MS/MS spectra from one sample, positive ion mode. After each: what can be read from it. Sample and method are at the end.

dict(SpectrumId="F1", ChargeState="1+", Pepmass=268.1657, Mz=[125.071,126.092,209.129,210.132,226.155,227.159,250.156,268.166], int=[23,26,999,43,500,22,30,917], label=["","","C11H17N2O2+ loss of C2H5NO","","C11H20N3O2+ loss of C2H2O","","","precursor"])
Call: Likely formula C13H21N3O3 ([M+H]+, ion C13H22N3O3+). Class: Carboxylic acids and derivatives. (p = 0.95). Eluted at 1.2 min.
Possible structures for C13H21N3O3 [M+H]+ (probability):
  CC(=O)NCCCCC1NC(=O)C2CCCN2C1=O (in silico) 21%
  other 79%

dict(SpectrumId="F2", ChargeState="1+", Pepmass=614.2762, Mz=[299.069,314.056,315.064,332.068,397.131,414.157,415.159,454.151,468.168,496.162,497.166,498.178,513.188,514.172,554.251,596.265,597.249,614.275], int=[13,16,54,11,37,184,20,27,43,215,27,12,15,28,12,31,51,999], label=["","","","","C20H18FN4O4+","","","C22H21FN5O5+","","C24H23FN5O6+","","C24H25FN5O6+","C24H26FN6O6+","C24H25FN5O7+","C27H33FN7O5+ loss of C2H4O2","C29H35FN7O6+ loss of H2O","C29H34FN6O7+ loss of NH3","precursor"])
Call: Precursor ion composition C29H37FN7O7+; no structure assigned. Eluted at 2.1 min.

dict(SpectrumId="F3", ChargeState="1+", Pepmass=585.3618, Mz=[100.039,154.087,165.102,168.102,183.113,185.129,201.124,202.127,267.134,283.129,285.145,303.239,367.235,385.245,386.248,401.240,402.243,585.362], int=[102,44,50,212,102,518,999,54,362,163,63,62,59,684,92,711,99,921], label=["C4H6NO2+","C8H12NO2+","C9H13N2O+","C9H14NO2+","C9H15N2O2+","C9H17N2O2+","C9H17N2O3+","","C13H19N2O4+","C13H19N2O5+","C13H21N2O5+","C14H31N4O3+","","C18H33N4O5+","","C18H33N4O6+","","precursor"])
Call: Level 3: C27H48N6O8 | [M+H]+ | dehydroxynocardamine or isomer | O=C1CCC(=O)NCCCCCN(O)C(=O)CCC(=O)NCCCCCN(O)C(=O)CCC(=O)NCCCCCN1. (Macrolactams). Eluted at 2.5 min.

dict(SpectrumId="F4", ChargeState="1+", Pepmass=261.1445, Mz=[130.050,132.102,133.105,198.113,243.134,244.118,245.122,261.145], int=[168,999,37,263,20,287,21,212], label=["C5H8NO3+","C6H14NO2+","","C10H16NO3+ loss of CH5NO2","","C11H18NO5+ loss of NH3","","precursor"])
Call: Ion formula C11H21N2O5+; adduct and structure open. Class: Carboxylic acids and derivatives. (p = 1.00). Eluted at 1.1 min.

dict(SpectrumId="F5", ChargeState="1+", Pepmass=261.1446, Mz=[130.050,132.102,133.105,198.113,243.134,244.118,245.122,261.145], int=[159,999,40,257,21,291,22,214], label=["C5H8NO3+","C6H14NO2+","","C10H16NO3+ loss of CH5NO2","","C11H18NO5+ loss of NH3","","precursor"])
Call: Ion formula C11H21N2O5+; adduct and structure open. Class: Carboxylic acids and derivatives. (p = 1.00). Eluted at 1.2 min.

dict(SpectrumId="F6", ChargeState="1+", Pepmass=561.3612, Mz=[100.039,102.091,119.118,144.102,154.086,165.102,183.113,201.124,202.127,243.134,244.138,283.129,319.234,320.238,361.245,401.240,443.250,561.361], int=[26,46,29,38,29,59,64,749,37,999,52,28,522,54,97,116,104,739], label=["C4H6NO2+","C5H12NO+","C5H15N2O+ from *N(O)CCCCCN","C7H14NO2+ from *CCCCCN(O)C(C)=O","C8H12NO2+","C9H13N2O+","C9H15N2O2+","C9H17N2O3+","","C11H19N2O4+ from *C(=O)CCC(=O)NCCCCCN(O)C(C)=O","","C13H19N2O5+","C14H31N4O4+ from *N(O)CCCCCNC(=O)CCC(=O)N(O)CCCCCN","","C16H33N4O5+","C18H33N4O6+","C20H35N4O7+","precursor"])
Call: deferoxamine, C25H48N6O8, [M+H]+, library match (level 2). SMILES CC(=O)N(O)CCCCCNC(=O)CCC(=O)N(O)CCCCCNC(=O)CCC(=O)N(O)CCCCCN. Class: Organic acids and derivatives / Carboxylic acids and derivatives. Eluted at 2.6 min.

dict(SpectrumId="F7", ChargeState="1+", Pepmass=261.1445, Mz=[130.050,132.102,133.105,170.118,198.113,243.134,244.118,245.122,261.145], int=[163,999,40,35,273,23,274,26,206], label=["C5H8NO3+","C6H14NO2+","","","C10H16NO3+ loss of CH5NO2","","C11H18NO5+ loss of NH3","","precursor"])
Call: Ion formula C11H21N2O5+; adduct and structure open. Class: Carboxylic acids and derivatives. (p = 1.00). Eluted at 0.9 min.

dict(SpectrumId="F8", ChargeState="1+", Pepmass=601.3576, Mz=[100.039,100.076,154.087,161.129,165.103,166.087,183.113,201.124,202.127,243.134,260.161,283.129,285.145,300.155,401.240,402.243,403.256,601.357], int=[51,54,65,138,66,37,52,999,55,278,164,167,46,44,546,74,44,55], label=["C4H6NO2+","","C8H12NO2+","","C9H13N2O+","C9H12NO2+","C9H15N2O2+","C9H17N2O3+","","","","C13H19N2O5+","","","C18H33N4O6+","","","precursor"])
Call: C27H48N6O9, [M+H]+: deferrioxamine E or an isomer (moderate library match). O=C1CCC(=O)N(O)CCCCCNC(=O)CCC(=O)N(O)CCCCCNC(=O)CCC(=O)N(O)CCCCCN1. Class: Phenylpropanoids and polyketides > Macrolactams. Eluted at 2.7 min.

dict(SpectrumId="F9", ChargeState="1+", Pepmass=300.1922, Mz=[100.039,100.076,101.079,102.091,137.108,138.091,150.128,154.086,165.103,168.102,183.150,185.129,187.108,201.124,202.127,211.144,282.182,300.192], int=[80,778,22,42,27,26,25,70,65,46,41,23,363,999,52,44,28,103], label=["C4H6NO2+","C5H10NO+","","C5H12NO+","","","","C8H12NO2+","C9H13N2O+","C9H14NO2+","C10H19N2O+","","C8H15N2O3+","C9H17N2O3+ loss of C5H9NO","","C11H19N2O2+ loss of C3H7NO2","","precursor"])
Call: Best ion formula, uncertain: C14H26N3O4+. (p = 0.65). Eluted at 0.9 min.

dict(SpectrumId="F10", ChargeState="1+", Pepmass=561.3615, Mz=[102.091,119.118,144.102,154.086,165.102,166.087,183.113,201.124,202.127,243.134,244.138,283.129,319.234,320.238,361.245,401.240,443.251,561.362], int=[39,22,31,31,54,26,57,738,39,999,71,23,500,46,86,116,115,683], label=["C5H12NO+","C5H15N2O+ from *N(O)CCCCCN","C7H14NO2+ from *CCCCCN(O)C(C)=O","C8H12NO2+","C9H13N2O+","C9H12NO2+","C9H15N2O2+","C9H17N2O3+","","C11H19N2O4+ from *C(=O)CCC(=O)NCCCCCN(O)C(C)=O","","C13H19N2O5+","C14H31N4O4+ from *N(O)CCCCCNC(=O)CCC(=O)N(O)CCCCCN","","C16H33N4O5+","C18H33N4O6+","C20H35N4O7+","precursor"])
Call: Putatively deferoxamine (C25H48N6O8, [M+H]+): CC(=O)N(O)CCCCCNC(=O)CCC(=O)N(O)CCCCCNC(=O)CCC(=O)N(O)CCCCCN. Compound class: Organic acids and derivatives > Carboxylic acids and derivatives. Eluted at 2.5 min.

dict(SpectrumId="F11", ChargeState="1+", Pepmass=561.3616, Mz=[102.091,144.102,154.086,165.103,183.113,187.108,201.124,202.127,229.119,243.134,244.137,319.234,320.182,334.198,361.245,401.240,443.251,561.362], int=[44,46,37,62,50,205,781,44,226,999,51,410,61,48,78,88,91,579], label=["C5H12NO+","C7H14NO2+ from *CCCCCN(O)C(C)=O","C8H12NO2+","C9H13N2O+","C9H15N2O2+","","C9H17N2O3+","","","C11H19N2O4+ from *C(=O)CCC(=O)NCCCCCN(O)C(C)=O","","C14H31N4O4+ from *N(O)CCCCCNC(=O)CCC(=O)N(O)CCCCCN","","","C16H33N4O5+","C18H33N4O6+","C20H35N4O7+","precursor"])
Call: Level 2: deferoxamine | C25H48N6O8 | [M+H]+ | CC(=O)N(O)CCCCCNC(=O)CCC(=O)N(O)CCCCCNC(=O)CCC(=O)N(O)CCCCCN. (Organic acids and derivatives / Carboxylic acids and derivatives). Eluted at 2.6 min.

dict(SpectrumId="F12", ChargeState="1+", Pepmass=270.1926, Mz=[182.166,183.113,183.149,210.160,211.108,211.144,212.148,228.171,253.166,270.193], int=[16,10,40,18,12,431,25,10,151,999], label=["","","C10H19N2O+ loss of C2H5N3O","C11H20N3O+ loss of CH4N2O","","C11H19N2O2+ loss of CH5N3","","","C12H21N4O2+ loss of NH3","precursor"])
Call: Likely formula C12H23N5O2 ([M+H]+, ion C12H24N5O2+). Class: Carboxylic acids and derivatives. (p = 0.99). Eluted at 0.9 min.
Possible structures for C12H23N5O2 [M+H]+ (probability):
  cyclo(L-Leu-Arg), CC(C)CC1NC(=O)C(CCCNC(=N)N)NC1=O 43%
  CCC(C)C1NC(=O)C(CCCNC(=N)N)NC1=O (in silico) 4%
  other 53%

dict(SpectrumId="F13", ChargeState="1+", Pepmass=401.2401, Mz=[100.039,102.092,137.107,138.091,154.087,165.103,166.087,183.113,201.124,202.127,283.129,401.240], int=[93,68,23,32,101,107,49,96,999,58,67,236], label=["C4H6NO2+","","C8H13N2+","C8H12NO+","C8H12NO2+","C9H13N2O+","C9H12NO2+","C9H15N2O2+","C9H17N2O3+","","C13H19N2O5+","precursor"])
Call: Neutral formula C18H32N4O6 ([M+H]+); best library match Bisucaberin, SMILES O=C1CCC(=O)N(O)CCCCCNC(=O)CCC(=O)N(O)CCCCCN1. Class: Phenylpropanoids and polyketides / Macrolactams. Eluted at 2.3 min.

dict(SpectrumId="F14", ChargeState="1+", Pepmass=261.1446, Mz=[100.039,102.091,119.118,130.050,132.102,136.076,144.102,154.086,161.129,165.102,198.113,201.124,202.127,219.134,243.134,244.118,244.138,261.145], int=[79,293,50,49,320,44,206,72,455,85,78,999,68,186,733,73,54,135], label=["C4H6NO2+","C5H12NO+","C5H15N2O+","C5H8NO3+","C6H14NO2+","C8H10NO+","C7H14NO2+","C8H12NO2+","C7H17N2O2+","C9H13N2O+ loss of C2H8O4","C10H16NO3+ loss of CH5NO2","C9H17N2O3+ loss of C2H4O2","","C9H19N2O4+ loss of C2H2O","C11H19N2O4+ loss of H2O","C11H18NO5+ loss of NH3","","precursor"])
Call: Likely formula C11H20N2O5 ([M+H]+, ion C11H21N2O5+). Class: Fatty Acyls. (p = 0.97). Eluted at 1.5 min.
Possible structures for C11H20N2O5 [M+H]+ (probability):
  CC(=O)N(O)CCCCCNC(=O)CCC(=O)O (in silico) 20%
  other 80%

dict(SpectrumId="F15", ChargeState="1+", Pepmass=521.2814, Mz=[130.050,132.102,198.113,243.134,244.118,261.145,262.148], int=[27,596,62,22,126,999,60], label=["","C6H14NO2+","C10H16NO3+","","C11H18NO5+","C11H21N2O5+",""])
Call: Ion formula C22H41N4O10+; adduct and structure open. Class: Carboxylic acids and derivatives. (p = 0.99). Eluted at 1.1 min.

dict(SpectrumId="F16", ChargeState="1+", Pepmass=261.1445, Mz=[100.039,102.091,119.118,132.102,138.091,144.102,154.086,161.129,165.102,201.123,202.127,219.134,243.134,244.138,261.145], int=[53,223,40,63,22,237,64,112,92,999,57,258,567,46,85], label=["C4H6NO2+","C5H12NO+","","C6H14NO2+","","C7H14NO2+","C8H12NO2+","C7H17N2O2+","C9H13N2O+ loss of C2H8O4","C9H17N2O3+ loss of C2H4O2","","C9H19N2O4+ loss of C2H2O","C11H19N2O4+ loss of H2O","","precursor"])
Call: Likely formula C11H20N2O5 ([M+H]+, ion C11H21N2O5+). Class: Fatty Acyls. (p = 0.99). Eluted at 1.5 min.
Possible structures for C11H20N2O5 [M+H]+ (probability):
  CC(=O)N(O)CCCCCNC(=O)CCC(=O)O (in silico) 20%
  other 80%

dict(SpectrumId="F17", ChargeState="1+", Pepmass=268.1650, Mz=[123.081,125.071,126.092,136.062,209.129,210.132,226.155,227.159,250.155,268.166], int=[31,25,29,32,999,45,540,23,34,970], label=["","","","","C11H17N2O2+ loss of C2H5NO","","C11H20N3O2+ loss of C2H2O","","","precursor"])
Call: Likely formula C13H21N3O3 ([M+H]+, ion C13H22N3O3+). Class: Carboxylic acids and derivatives. (p = 0.94). Eluted at 1.3 min.
Possible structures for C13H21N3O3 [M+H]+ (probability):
  CC(=O)NCCCCC1NC(=O)C2CCCN2C1=O (in silico) 21%
  other 79%

dict(SpectrumId="F18", ChargeState="1+", Pepmass=601.3563, Mz=[100.039,102.091,154.086,165.103,166.086,183.113,201.124,202.127,283.129,319.234,401.240,402.243,601.357], int=[44,27,51,59,38,63,999,50,106,31,567,76,40], label=["C4H6NO2+","C5H12NO+","C8H12NO2+","C9H13N2O+","C9H12NO2+","C9H15N2O2+","C9H17N2O3+","","C13H19N2O5+","C14H31N4O4+","C18H33N4O6+","","precursor"])
Call: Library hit: deferrioxamine E; C27H48N6O9; [M+H]+; O=C1CCC(=O)N(O)CCCCCNC(=O)CCC(=O)N(O)CCCCCNC(=O)CCC(=O)N(O)CCCCCN1. (Macrolactams). Eluted at 2.6 min.

dict(SpectrumId="F19", ChargeState="1+", Pepmass=561.3630, Mz=[102.091,129.102,136.076,144.102,154.086,165.102,177.076,183.113,201.124,202.127,243.134,244.138,319.234,320.238,361.245,401.240,443.250,561.361], int=[50,48,66,39,43,54,56,71,746,46,999,75,544,55,76,111,116,730], label=["C5H12NO+","","","C7H14NO2+ from *CCCCCN(O)C(C)=O","C8H12NO2+","C9H13N2O+","","C9H15N2O2+","C9H17N2O3+","","C11H19N2O4+ from *C(=O)CCC(=O)NCCCCCN(O)C(C)=O","","C14H31N4O4+ from *N(O)CCCCCNC(=O)CCC(=O)N(O)CCCCCN","","C16H33N4O5+","C18H33N4O6+","C20H35N4O7+","precursor"])
Call: Neutral formula C25H48N6O8 ([M+H]+); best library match deferoxamine, SMILES CC(=O)N(O)CCCCCNC(=O)CCC(=O)N(O)CCCCCNC(=O)CCC(=O)N(O)CCCCCN. (Organic acids and derivatives > Carboxylic acids and derivatives). Eluted at 2.2 min.

dict(SpectrumId="F20", ChargeState="1+", Pepmass=345.2501, Mz=[100.039,100.076,116.071,128.107,161.129,168.102,185.129,186.132,201.124,227.139,228.143,231.098,243.134,345.250], int=[58,22,24,77,69,138,999,44,101,985,63,22,79,637], label=["C4H6NO2+","","","C7H14NO+","C7H17N2O2+","C9H14NO2+","C9H17N2O2+","","C9H17N2O3+","C11H19N2O3+","","","C11H19N2O4+","precursor"])
Call: Likely formula C16H32N4O4 ([M+H]+, ion C16H33N4O4+). (p = 0.97). Eluted at 0.9 min.
Possible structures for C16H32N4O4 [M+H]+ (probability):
  CC(=O)NCCCCCNC(=O)CCC(=O)N(O)CCCCCN (in silico) 19%
  other 81%

dict(SpectrumId="F21", ChargeState="1+", Pepmass=502.3237, Mz=[116.071,166.086,168.102,184.097,185.129,200.092,201.124,267.134,285.145,286.148,303.239,304.243,318.203,319.234,369.250,384.214,385.245,502.324], int=[35,40,64,130,175,222,146,180,438,37,643,57,201,54,76,152,57,999], label=["C5H10NO2+","C9H12NO2+","C9H14NO2+","C9H14NO3+","C9H17N2O2+","C9H14NO4+","C9H17N2O3+","C13H19N2O4+","C13H21N2O5+","","C14H31N4O3+","","C14H28N3O5+","C14H31N4O4+","C18H33N4O4+","C18H30N3O6+","C18H33N4O5+","precursor"])
Call: Likely formula C23H43N5O7 ([M+H]+, ion C23H44N5O7+). (p = 0.96). Eluted at 1.9 min.

dict(SpectrumId="F22", ChargeState="1+", Pepmass=319.2340, Mz=[100.039,102.091,119.118,138.092,154.087,157.134,165.102,175.144,201.124,202.127,279.132,319.234], int=[69,125,106,21,88,112,66,62,999,43,23,419], label=["C4H6NO2+","C5H12NO+","C5H15N2O+","","C8H12NO2+","C8H17N2O+","C9H13N2O+","C8H19N2O2+","C9H17N2O3+","","","precursor"])
Call: Likely formula C14H30N4O4 ([M+H]+, ion C14H31N4O4+). (p = 0.91). Eluted at 2.2 min.
Possible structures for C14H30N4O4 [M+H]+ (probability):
  NCCCCCN(O)C(=O)CCC(=O)NCCCCCNO (in silico) 15%
  NCCCCCN(O)C(=O)CCC(=O)N(O)CCCCCN (in silico) 6%
  other 79%

dict(SpectrumId="F23", ChargeState="1+", Pepmass=629.2363, Mz=[116.071,314.057,315.064,332.067,334.085,352.096,370.107,397.130,414.156,415.160,415.219,468.167,469.171,496.162,497.165,514.173,611.225,629.236], int=[29,53,133,40,31,38,100,190,422,33,46,230,48,903,124,35,239,999], label=["","","","","","","","","","","","","","","","","C29H32FN6O8+ loss of H2O","precursor"])
Call: Formula only (level 4): C29H33FN6O9, [M+H]+. Eluted at 2.6 min.

dict(SpectrumId="F24", ChargeState="1+", Pepmass=345.2499, Mz=[100.039,116.071,117.074,128.107,161.129,168.102,185.129,186.113,186.132,187.072,201.124,227.139,228.143,231.098,232.102,233.077,243.134,345.250], int=[36,125,24,128,91,165,999,21,53,35,101,968,71,102,45,157,101,661], label=["","C5H10NO2+","","C7H14NO+","C7H17N2O2+","C9H14NO2+","C9H17N2O2+","","","","C9H17N2O3+","C11H19N2O3+","","","","","C11H19N2O4+","precursor"])
Call: Likely formula C16H32N4O4 ([M+H]+, ion C16H33N4O4+). (p = 0.95). Eluted at 0.8 min.
Possible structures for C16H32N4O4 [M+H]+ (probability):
  CC(=O)NCCCCCNC(=O)CCC(=O)N(O)CCCCCN (in silico) 19%
  other 81%

dict(SpectrumId="F25", ChargeState="1+", Pepmass=521.2820, Mz=[130.050,132.102,198.113,244.118,261.145,262.149], int=[26,605,59,123,999,64], label=["","C6H14NO2+","C10H16NO3+","C11H18NO5+","C11H21N2O5+",""])
Call: Ion formula C22H41N4O10+; adduct and structure open. Class: Carboxylic acids and derivatives. (p = 0.99). Eluted at 1.0 min.

dict(SpectrumId="F26", ChargeState="1+", Pepmass=261.1446, Mz=[130.050,132.102,133.105,170.118,198.113,244.118,245.122,261.145], int=[167,999,41,36,293,295,22,215], label=["C5H8NO3+","C6H14NO2+","","","C10H16NO3+ loss of CH5NO2","C11H18NO5+ loss of NH3","","precursor"])
Call: Ion formula C11H21N2O5+; adduct and structure open. Class: Carboxylic acids and derivatives. (p = 1.00). Eluted at 1.0 min.

dict(SpectrumId="F27", ChargeState="1+", Pepmass=270.1927, Mz=[129.102,182.166,183.150,210.160,211.109,211.144,212.148,225.171,228.171,253.166,254.171,270.193], int=[10,15,34,17,8,400,20,8,9,129,10,999], label=["","","C10H19N2O+ loss of C2H5N3O","C11H20N3O+ loss of CH4N2O","","C11H19N2O2+ loss of CH5N3","","","","C12H21N4O2+ loss of NH3","","precursor"])
Call: Likely formula C12H23N5O2 ([M+H]+, ion C12H24N5O2+). Class: Carboxylic acids and derivatives. (p = 0.99). Eluted at 0.7 min.
Possible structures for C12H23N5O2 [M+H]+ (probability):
  cyclo(L-Leu-Arg), CC(C)CC1NC(=O)C(CCCNC(=N)N)NC1=O 43%
  CCC(C)C1NC(=O)C(CCCNC(=N)N)NC1=O (in silico) 4%
  other 53%

dict(SpectrumId="F28", ChargeState="1+", Pepmass=561.3617, Mz=[100.039,102.091,119.118,144.102,154.086,165.102,183.113,201.124,202.127,243.134,244.138,283.129,319.234,320.238,361.245,401.240,443.251,561.362], int=[22,43,29,36,30,56,60,724,40,999,74,21,522,52,84,113,113,645], label=["C4H6NO2+","C5H12NO+","C5H15N2O+ from *N(O)CCCCCN","C7H14NO2+ from *CCCCCN(O)C(C)=O","C8H12NO2+","C9H13N2O+","C9H15N2O2+","C9H17N2O3+","","C11H19N2O4+ from *C(=O)CCC(=O)NCCCCCN(O)C(C)=O","","C13H19N2O5+","C14H31N4O4+ from *N(O)CCCCCNC(=O)CCC(=O)N(O)CCCCCN","","C16H33N4O5+","C18H33N4O6+","C20H35N4O7+","precursor"])
Call: deferoxamine, C25H48N6O8, [M+H]+, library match (level 2). SMILES C(CCCCN(O)C(=O)CCC(=O)NCCCCCN(O)C(C)=O)NC(=O)CCC(=O)N(O)CCCCCN. Belongs to Carboxylic acids and derivatives. Eluted at 2.4 min.

dict(SpectrumId="F29", ChargeState="1+", Pepmass=543.2647, Mz=[152.032,154.084,265.116,283.127,284.130,414.209], int=[157,172,75,999,62,21], label=["C5H7NNaO3+","C6H13NNaO2+","C11H18N2NaO4+","C11H20N2NaO5+","",""])
Call: Ion formula C22H40N4NaO10+; adduct and structure open. Class: Carboxylic acids and derivatives. (p = 0.99). Eluted at 1.0 min.

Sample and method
Source: Streptomyces sp.
Instrument: Q Exactive
Study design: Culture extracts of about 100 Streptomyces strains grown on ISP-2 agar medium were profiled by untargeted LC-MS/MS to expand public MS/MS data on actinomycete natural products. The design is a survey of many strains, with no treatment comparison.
Material: culture extract
Method: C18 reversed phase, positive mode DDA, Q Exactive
Time: 14 days
Medium: ISP-2 agar
Extract: methanol
Project: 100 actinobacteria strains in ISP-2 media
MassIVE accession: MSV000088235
